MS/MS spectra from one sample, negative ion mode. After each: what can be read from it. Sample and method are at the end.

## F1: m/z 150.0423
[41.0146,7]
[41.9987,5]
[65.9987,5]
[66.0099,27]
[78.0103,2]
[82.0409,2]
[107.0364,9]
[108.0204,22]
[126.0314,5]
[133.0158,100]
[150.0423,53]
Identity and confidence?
C5H5N5O, seen as [M-H]-. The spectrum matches guanine, Nc1nc(=O)c2[nH]cnc2[nH]1 (MSI level 2). Compound class: Organoheterocyclic compounds / Imidazopyrimidines. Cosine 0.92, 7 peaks. tR 297 s. CE 77.
Annotated peaks: 78.0103: C3N3- loss of C2H4N2O | 82.0409: C3H4N3- loss of C2N2O | 107.0364: C4H3N4- loss of HNCO | 108.0204: C4H2N3O- loss of CH2N2 | 150.0423: C5H4N5O- precursor

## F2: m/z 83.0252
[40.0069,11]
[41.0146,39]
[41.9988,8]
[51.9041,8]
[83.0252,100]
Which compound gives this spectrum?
Likely formula C3H4N2O ([M-H]-, ion C3H3N2O-). Confidence 0.94. tR 297 s. CE 77.
Annotated peaks: 41.9988: CNO- loss of C2H3N | 83.0252: C3H3N2O- precursor
Candidates for C3H4N2O [M-H]-, with the chance of each: N-cyanoacetamide, CC(=O)NC#N 0.24 | something else 0.76

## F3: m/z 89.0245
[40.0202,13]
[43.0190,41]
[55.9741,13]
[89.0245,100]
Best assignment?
Composition C3H5O3-; not identified further. Confidence 1.00. tR 298 s. CE 77.
Annotated peaks: 43.0190: C2H3O- loss of CH2O2 | 89.0245: C3H5O3- precursor

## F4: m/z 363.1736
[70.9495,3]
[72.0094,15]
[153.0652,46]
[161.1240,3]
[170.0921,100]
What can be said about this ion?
Unknown. tR 301 s. CE 77.

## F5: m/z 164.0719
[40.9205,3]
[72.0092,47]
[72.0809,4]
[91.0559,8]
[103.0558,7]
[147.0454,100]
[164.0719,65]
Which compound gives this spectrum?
[M-H]- of C9H11NO2: Phenylalanine, NC(Cc1ccccc1)C(=O)O. Likely class: Carboxylic acids and derivatives. Confidence 0.97. tR 303 s. CE 77.
Annotated peaks: 72.0092: C2H2NO2- loss of C7H8 | 91.0559: C7H7- from *Cc1ccccc1 | 103.0558: C8H7- loss of CH3NO2 | 147.0454: C9H7O2- loss of NH3 | 164.0719: C9H10NO2- precursor
Candidates for C9H11NO2 [M-H]-, with the chance of each: Phenylalanine, NC(Cc1ccccc1)C(=O)O 0.97 | something else 0.03

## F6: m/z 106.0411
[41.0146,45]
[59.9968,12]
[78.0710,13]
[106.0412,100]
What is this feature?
Composition C5H4N3-; not identified further. Confidence 0.97. tR 303 s. CE 77.
Candidates for C5H5N3 [M-H]-, with the chance of each: pyridine-2,5-diimine, N=C1C=CC(=N)N=C1 0.14 | something else 0.86

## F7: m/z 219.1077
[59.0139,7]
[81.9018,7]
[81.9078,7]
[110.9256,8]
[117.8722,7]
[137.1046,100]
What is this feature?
Unassigned. tR 304 s. CE 77.

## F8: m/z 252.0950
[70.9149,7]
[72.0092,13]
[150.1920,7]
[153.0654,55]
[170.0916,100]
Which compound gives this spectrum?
No annotation. tR 305 s. CE 77.

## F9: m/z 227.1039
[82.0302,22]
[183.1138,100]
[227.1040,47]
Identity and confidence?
Likely formula C10H16N2O4 ([M-H]-, ion C10H15N2O4-). Confidence 0.96. tR 305 s. CE 77.
Annotated peaks: 82.0302: C4H4NO- | 183.1138: C9H15N2O2- loss of CO2 | 227.1040: C10H15N2O4- precursor
Candidates for C10H16N2O4 [M-H]-, with the chance of each: Pyroglutamylvaline, CC(C)C(NC(=O)C1CCC(=O)N1)C(=O)O 0.08 | 3-(3,6-dioxo-5-propan-2-ylpiperazin-2-yl)propanoic acid, CC(C)C1NC(=O)C(CCC(=O)O)NC1=O 0.04 | something else 0.88

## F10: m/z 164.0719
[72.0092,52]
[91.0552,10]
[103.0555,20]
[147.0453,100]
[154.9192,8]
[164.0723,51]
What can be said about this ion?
[M-H]- of C9H11NO2: Phenylalanine, NC(Cc1ccccc1)C(=O)O. Likely class: Carboxylic acids and derivatives. Confidence 0.97. tR 306 s. CE 77.
Annotated peaks: 72.0092: C2H2NO2- loss of C7H8 | 91.0552: C7H7- from *Cc1ccccc1 | 103.0555: C8H7- loss of CH3NO2 | 147.0453: C9H7O2- loss of NH3 | 164.0723: C9H10NO2- precursor
Candidates for C9H11NO2 [M-H]-, with the chance of each: Phenylalanine, NC(Cc1ccccc1)C(=O)O 0.97 | something else 0.03

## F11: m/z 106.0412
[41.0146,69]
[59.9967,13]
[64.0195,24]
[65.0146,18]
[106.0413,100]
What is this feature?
Composition C5H4N3-; not identified further. Confidence 1.00. tR 309 s. CE 77.
Annotated peaks: 64.0195: C4H2N- loss of CH2N2 | 65.0146: C3HN2- loss of C2H3N | 106.0413: C5H4N3- precursor

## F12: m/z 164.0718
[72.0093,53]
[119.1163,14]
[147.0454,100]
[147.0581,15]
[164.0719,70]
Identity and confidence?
Likely formula C9H11NO2 ([M-H]-, ion C9H10NO2-). Confidence 0.96. tR 310 s. CE 77.
Annotated peaks: 72.0093: C2H2NO2- loss of C7H8 | 147.0454: C9H7O2- loss of NH3 | 164.0719: C9H10NO2- precursor
Candidates for C9H11NO2 [M-H]-, with the chance of each: Phenylalanine, NC(Cc1ccccc1)C(=O)O 0.41 | something else 0.59

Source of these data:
Organism: Escherichia coli
MS platform: Thermo Orbitrap Exploris 240
Strain: clinical isolate
Material: bacterial cell pellet
Dose: 4x MIC
Time: 4 h
Dataset: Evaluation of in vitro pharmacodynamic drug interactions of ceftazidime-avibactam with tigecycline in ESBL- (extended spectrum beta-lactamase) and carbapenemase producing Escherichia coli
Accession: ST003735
